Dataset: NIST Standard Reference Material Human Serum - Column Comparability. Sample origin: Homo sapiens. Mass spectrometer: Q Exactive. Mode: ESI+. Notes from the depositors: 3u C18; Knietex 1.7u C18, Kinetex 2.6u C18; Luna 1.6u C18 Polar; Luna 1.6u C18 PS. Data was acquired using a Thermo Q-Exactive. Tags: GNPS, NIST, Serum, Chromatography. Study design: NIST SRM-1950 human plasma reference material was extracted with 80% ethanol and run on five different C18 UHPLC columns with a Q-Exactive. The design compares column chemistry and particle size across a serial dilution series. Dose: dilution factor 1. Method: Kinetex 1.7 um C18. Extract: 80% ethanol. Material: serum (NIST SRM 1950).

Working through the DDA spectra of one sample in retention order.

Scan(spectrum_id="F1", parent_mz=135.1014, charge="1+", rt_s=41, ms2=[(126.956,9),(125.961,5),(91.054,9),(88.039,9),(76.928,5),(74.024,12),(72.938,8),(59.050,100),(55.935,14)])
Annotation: Likely formula C6H14O3 ([M+H]+, ion C6H15O3+).
Ranked candidates for C6H14O3 [M+H]+: Diglyme, COCCOCCOC, p=0.16; poly(propylene glycol) macromolecule, CC(O)COC(C)CO, p=0.11; 1,1'-oxydi-2-propanol, CC(O)COCC(C)O, p=0.07; 2-(1-hydroxypropan-2-yloxy)propan-1-ol, CC(CO)OC(C)CO, p=0.05; 1-methoxy-1-(1-methoxyethoxy)ethane, COC(C)OC(C)OC, p=0.04; not listed, p=0.57
Fragment ions: m/z 59.050 C3H7O+

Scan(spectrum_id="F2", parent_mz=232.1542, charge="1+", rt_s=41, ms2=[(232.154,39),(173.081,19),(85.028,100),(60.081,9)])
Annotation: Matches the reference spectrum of CAR 4:0: C11H21NO4, ion [M+H]+. The spectrum gives chain length, not branching or attachment site.
Fragment ions: m/z 232.154 precursor; m/z 173.081 C8H13O4+; m/z 85.028 C4H5O2+; m/z 60.081 C3H10N+

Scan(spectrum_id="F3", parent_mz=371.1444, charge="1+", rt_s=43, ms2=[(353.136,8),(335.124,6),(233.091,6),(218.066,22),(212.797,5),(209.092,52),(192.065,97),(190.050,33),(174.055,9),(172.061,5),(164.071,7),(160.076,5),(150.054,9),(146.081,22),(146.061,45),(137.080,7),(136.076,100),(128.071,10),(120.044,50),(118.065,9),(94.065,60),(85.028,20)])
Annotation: Likely formula C16H22N2O8 ([M+H]+, ion C16H23N2O8+).
Ranked candidates for C16H22N2O8 [M+H]+: NC(CC(=O)c1ccccc1NC1OC(CO)C(O)C(O)C1O)C(=O)O, p=0.19; Nc1ccccc1C(=O)CC(NC1OC(CO)C(O)C(O)C1O)C(=O)O (in silico), p=0.09; Nc1ccccc1C(=O)CC(NCC(=O)C(O)C(O)C(O)CO)C(=O)O (in silico), p=0.03; not listed, p=0.69
Fragment ions: m/z 353.136 C16H21N2O7+; m/z 335.124 C16H19N2O6+; m/z 233.091 C12H13N2O3+; m/z 218.066 C8H12NO6+; m/z 209.092 C10H13N2O3+; m/z 192.065 C10H10NO3+; m/z 190.050 C10H8NO3+; m/z 174.055 C10H8NO2+; m/z 172.061 C7H10NO4+; m/z 164.071 C9H10NO2+; m/z 160.076 C10H10NO+; m/z 150.054 C8H8NO2+; m/z 146.081 C6H12NO3+; m/z 146.061 C9H8NO+; m/z 136.076 C8H10NO+; m/z 128.071 C6H10NO2+; m/z 120.044 C7H6NO+; m/z 118.065 C8H8N+; m/z 94.065 C6H8N+; m/z 85.028 C4H5O2+

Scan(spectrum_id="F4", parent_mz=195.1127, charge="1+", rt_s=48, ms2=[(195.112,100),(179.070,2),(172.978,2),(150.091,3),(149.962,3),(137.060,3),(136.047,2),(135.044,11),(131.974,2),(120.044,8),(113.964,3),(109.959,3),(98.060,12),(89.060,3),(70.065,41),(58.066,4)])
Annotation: Likely formula C10H14N2O2 ([M+H]+, ion C10H15N2O2+).
Ranked candidates for C10H14N2O2 [M+H]+: O=C1C2CCCN2C(=O)C2CCCN12, p=0.53; C=CCC1NC(=O)C2CCCN2C1=O, p=0.03; not listed, p=0.44
Fragment ions: m/z 195.112 precursor; m/z 150.091 C9H12NO+; m/z 137.060 C8H9O2+; m/z 135.044 C8H7O2+; m/z 120.044 C7H6NO+; m/z 98.060 C5H8NO+; m/z 70.065 C4H8N+; m/z 58.066 C3H8N+

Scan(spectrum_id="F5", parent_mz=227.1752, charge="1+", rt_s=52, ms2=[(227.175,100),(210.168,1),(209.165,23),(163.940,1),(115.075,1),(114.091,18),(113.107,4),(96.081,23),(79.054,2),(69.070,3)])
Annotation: The ion is C12H23N2O2+.
Fragment ions: m/z 227.175 precursor; m/z 209.165 C12H21N2O+; m/z 115.075 C6H11O2+; m/z 114.091 C6H12NO+; m/z 113.107 C6H13N2+; m/z 96.081 C6H10N+; m/z 79.054 C6H7+; m/z 69.070 C5H9+

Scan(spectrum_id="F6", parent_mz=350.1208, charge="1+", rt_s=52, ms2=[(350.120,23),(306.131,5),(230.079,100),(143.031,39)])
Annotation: Likely formula C15H21NO7 ([M+Na]+, ion C15H21NNaO7+). Likely class: Carboxylic acids and derivatives.
Ranked candidates for C15H21NO7 [M+Na]+: O=CC(NC(Cc1ccccc1)C(=O)O)C(O)C(O)C(O)CO, p=0.15; not listed, p=0.85
Fragment ions: m/z 350.120 precursor; m/z 306.131 C14H21NNaO5+; m/z 230.079 C11H13NNaO3+; m/z 143.031 C4H8NaO4+

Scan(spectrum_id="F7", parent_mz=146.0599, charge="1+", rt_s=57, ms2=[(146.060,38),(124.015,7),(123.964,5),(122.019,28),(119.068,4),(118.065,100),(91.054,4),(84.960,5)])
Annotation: The ion is C9H8NO+. Likely class: Indoles and derivatives. Possibly formed in the source.
Fragment ions: m/z 146.060 precursor; m/z 118.065 C8H8N+; m/z 91.054 C7H7+

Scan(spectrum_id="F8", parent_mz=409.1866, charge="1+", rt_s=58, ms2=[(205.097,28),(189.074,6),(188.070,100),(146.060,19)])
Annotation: The ion is C22H25N4O4+. Likely class: Indoles and derivatives.
Ranked candidates for C11H12N2O2 [2M+H]+: Tryptophan, NC(Cc1c[nH]c2ccccc12)C(=O)O, p=0.30; not listed, p=0.70
Fragment ions: m/z 205.097 C11H13N2O2+; m/z 188.070 C11H10NO2+; m/z 146.060 C9H8NO+

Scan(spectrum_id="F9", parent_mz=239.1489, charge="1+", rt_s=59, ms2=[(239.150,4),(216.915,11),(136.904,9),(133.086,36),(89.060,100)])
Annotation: The ion is C10H23O6+. Likely class: Organooxygen compounds. Possibly formed in the source.
Fragment ions: m/z 239.150 precursor; m/z 133.086 C6H13O3+; m/z 89.060 C4H9O2+

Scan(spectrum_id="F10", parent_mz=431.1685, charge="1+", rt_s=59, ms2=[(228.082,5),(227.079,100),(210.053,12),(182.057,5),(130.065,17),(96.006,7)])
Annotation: The ion is C22H24N4NaO4+.
Fragment ions: m/z 227.079 C11H12N2NaO2+; m/z 210.053 C11H9NNaO2+; m/z 130.065 C9H8N+; m/z 96.006 C2H3NNaO2+

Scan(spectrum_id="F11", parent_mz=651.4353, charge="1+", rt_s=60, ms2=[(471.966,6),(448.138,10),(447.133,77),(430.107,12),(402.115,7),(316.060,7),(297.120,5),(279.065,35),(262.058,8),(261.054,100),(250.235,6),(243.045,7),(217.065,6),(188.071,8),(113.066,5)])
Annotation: No annotation.

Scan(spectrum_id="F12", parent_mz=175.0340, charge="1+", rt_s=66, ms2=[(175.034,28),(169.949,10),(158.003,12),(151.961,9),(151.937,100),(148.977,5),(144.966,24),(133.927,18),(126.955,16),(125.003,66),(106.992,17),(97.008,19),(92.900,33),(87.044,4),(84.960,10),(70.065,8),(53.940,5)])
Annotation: Unknown.

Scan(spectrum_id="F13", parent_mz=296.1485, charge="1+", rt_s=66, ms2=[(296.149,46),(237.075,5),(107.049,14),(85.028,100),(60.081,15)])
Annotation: The ion is C15H22NO5+.
Ranked candidates for C15H21NO5 [M+H]+: 4-hydroxyphenylacetoylcarnitine, C[N+](C)(C)CC(CC(=O)[O-])OC(=O)Cc1ccc(O)cc1, p=0.28; C[N+](C)(C)CC(CC(=O)[O-])OC(=O)Cc1cccc(O)c1 (in silico), p=0.03; not listed, p=0.69
Fragment ions: m/z 296.149 precursor; m/z 237.075 C12H13O5+; m/z 107.049 C7H7O+; m/z 85.028 C4H5O2+; m/z 60.081 C3H10N+

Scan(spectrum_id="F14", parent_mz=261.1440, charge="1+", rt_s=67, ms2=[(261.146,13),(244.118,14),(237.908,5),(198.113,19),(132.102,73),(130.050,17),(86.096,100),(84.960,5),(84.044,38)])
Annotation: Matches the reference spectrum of gamma-Glutamylleucine. Formula C11H20N2O5, ion [M+H]+, structure CC(C)CC(NC(=O)CCC(N)C(=O)O)C(=O)O. Stereochemistry is not determined.
Fragment ions: m/z 261.146 precursor; m/z 244.118 C11H18NO5+; m/z 198.113 C10H16NO3+; m/z 132.102 C6H14NO2+; m/z 130.050 C5H8NO3+; m/z 86.096 C5H12N+; m/z 84.044 C4H6NO+

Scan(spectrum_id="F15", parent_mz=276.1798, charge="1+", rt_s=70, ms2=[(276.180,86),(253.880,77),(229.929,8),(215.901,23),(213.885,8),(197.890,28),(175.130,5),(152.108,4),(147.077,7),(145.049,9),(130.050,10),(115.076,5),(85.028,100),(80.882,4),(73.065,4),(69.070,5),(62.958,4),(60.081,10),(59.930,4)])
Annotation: acylcarnitine; CAR 6:0;O; C13H25NO5; [M+H]+.
Fragment ions: m/z 276.180 precursor; m/z 145.049 C6H9O4+; m/z 130.050 C5H8NO3+; m/z 115.076 C6H11O2+; m/z 85.028 C4H5O2+; m/z 73.065 C4H9O+; m/z 69.070 C5H9+; m/z 60.081 C3H10N+

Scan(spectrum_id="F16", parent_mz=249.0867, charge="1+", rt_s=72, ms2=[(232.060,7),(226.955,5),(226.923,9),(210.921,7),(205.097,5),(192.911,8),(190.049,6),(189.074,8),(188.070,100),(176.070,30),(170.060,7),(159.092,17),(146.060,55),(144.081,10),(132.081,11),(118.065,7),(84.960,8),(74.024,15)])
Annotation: Likely formula C12H12N2O4 ([M+H]+, ion C12H13N2O4+).
Ranked candidates for C12H12N2O4 [M+H]+: 3-(2-amino-2-carboxyethyl)indole-1-carboxylic acid, NC(Cc1cn(C(=O)O)c2ccccc12)C(=O)O, p=0.32; 2-(carboxyamino)-3-(1H-indol-3-yl)propanoic acid, O=C(O)NC(Cc1c[nH]c2ccccc12)C(=O)O, p=0.14; not listed, p=0.54
Fragment ions: m/z 232.060 C12H10NO4+; m/z 205.097 C11H13N2O2+; m/z 190.049 C10H8NO3+; m/z 188.070 C11H10NO2+; m/z 176.070 C10H10NO2+; m/z 170.060 C11H8NO+; m/z 159.092 C10H11N2+; m/z 146.060 C9H8NO+; m/z 144.081 C10H10N+; m/z 132.081 C9H10N+; m/z 118.065 C8H8N+; m/z 74.024 C2H4NO2+

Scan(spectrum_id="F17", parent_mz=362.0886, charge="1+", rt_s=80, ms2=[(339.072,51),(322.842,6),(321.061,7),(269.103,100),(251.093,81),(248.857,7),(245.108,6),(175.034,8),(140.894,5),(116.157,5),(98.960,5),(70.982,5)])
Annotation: Not annotated.

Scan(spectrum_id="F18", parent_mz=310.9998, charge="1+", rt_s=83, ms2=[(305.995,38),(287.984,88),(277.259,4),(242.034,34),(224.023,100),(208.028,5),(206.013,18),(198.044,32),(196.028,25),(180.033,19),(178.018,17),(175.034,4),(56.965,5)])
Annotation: No annotation.

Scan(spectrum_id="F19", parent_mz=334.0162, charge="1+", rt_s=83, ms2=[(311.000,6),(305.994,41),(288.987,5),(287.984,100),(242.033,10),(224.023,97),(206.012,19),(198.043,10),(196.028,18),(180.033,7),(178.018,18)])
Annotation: Unknown.

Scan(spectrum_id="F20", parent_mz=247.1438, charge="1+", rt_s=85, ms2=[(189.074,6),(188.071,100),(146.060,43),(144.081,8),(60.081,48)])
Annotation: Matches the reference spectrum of Hypaphorine. Formula C14H18N2O2, ion [M+H]+, structure C[N+](C)(C)C(Cc1c[nH]c2ccccc12)C(=O)[O-].
Fragment ions: m/z 188.071 C11H10NO2+; m/z 146.060 C9H8NO+; m/z 144.081 C10H10N+; m/z 60.081 C3H10N+ protonated trimethylamine

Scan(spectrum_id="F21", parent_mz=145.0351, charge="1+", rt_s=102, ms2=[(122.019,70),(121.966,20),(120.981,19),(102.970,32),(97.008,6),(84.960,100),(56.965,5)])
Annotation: No annotation.

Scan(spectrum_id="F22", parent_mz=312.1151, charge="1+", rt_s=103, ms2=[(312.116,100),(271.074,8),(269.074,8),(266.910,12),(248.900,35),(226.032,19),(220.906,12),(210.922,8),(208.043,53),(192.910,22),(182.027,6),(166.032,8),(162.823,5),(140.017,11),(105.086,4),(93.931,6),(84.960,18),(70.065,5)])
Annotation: No annotation.

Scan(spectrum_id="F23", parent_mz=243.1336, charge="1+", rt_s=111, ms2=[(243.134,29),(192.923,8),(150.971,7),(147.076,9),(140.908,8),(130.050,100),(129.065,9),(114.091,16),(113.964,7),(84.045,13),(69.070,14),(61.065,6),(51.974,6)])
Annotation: Likely formula C11H18N2O4 ([M+H]+, ion C11H19N2O4+). Likely class: Carboxylic acids and derivatives.
Ranked candidates for C11H18N2O4 [M+H]+: C=CCCCC(=O)NC(CCC(N)=O)C(=O)O (in silico), p=0.11; not listed, p=0.89
Fragment ions: m/z 243.134 precursor; m/z 147.076 C5H11N2O3+; m/z 130.050 C5H8NO3+; m/z 129.065 C5H9N2O2+; m/z 114.091 C6H12NO+; m/z 84.045 C4H6NO+; m/z 69.070 C5H9+; m/z 61.065 C3H9O+

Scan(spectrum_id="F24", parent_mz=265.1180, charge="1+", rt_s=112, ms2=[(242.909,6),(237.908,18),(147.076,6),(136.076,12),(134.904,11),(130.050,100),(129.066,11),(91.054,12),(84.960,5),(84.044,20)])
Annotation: Putatively Phenylacetylglutamine (C13H16N2O4, [M+H]+): N=C(O)CCC(N=C(O)Cc1ccccc1)C(=O)O.
Fragment ions: m/z 147.076 C5H11N2O3+; m/z 136.076 C8H10NO+ (piece *N=C(O)Cc1ccccc1); m/z 130.050 C5H8NO3+ (piece *C(CCC(=N)O)C(=O)O); m/z 129.066 C5H9N2O2+; m/z 91.054 C7H7+ benzyl/tropylium; m/z 84.044 C4H6NO+

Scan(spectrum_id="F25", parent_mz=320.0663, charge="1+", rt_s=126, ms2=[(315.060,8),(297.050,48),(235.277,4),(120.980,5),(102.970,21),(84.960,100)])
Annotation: Unassigned.
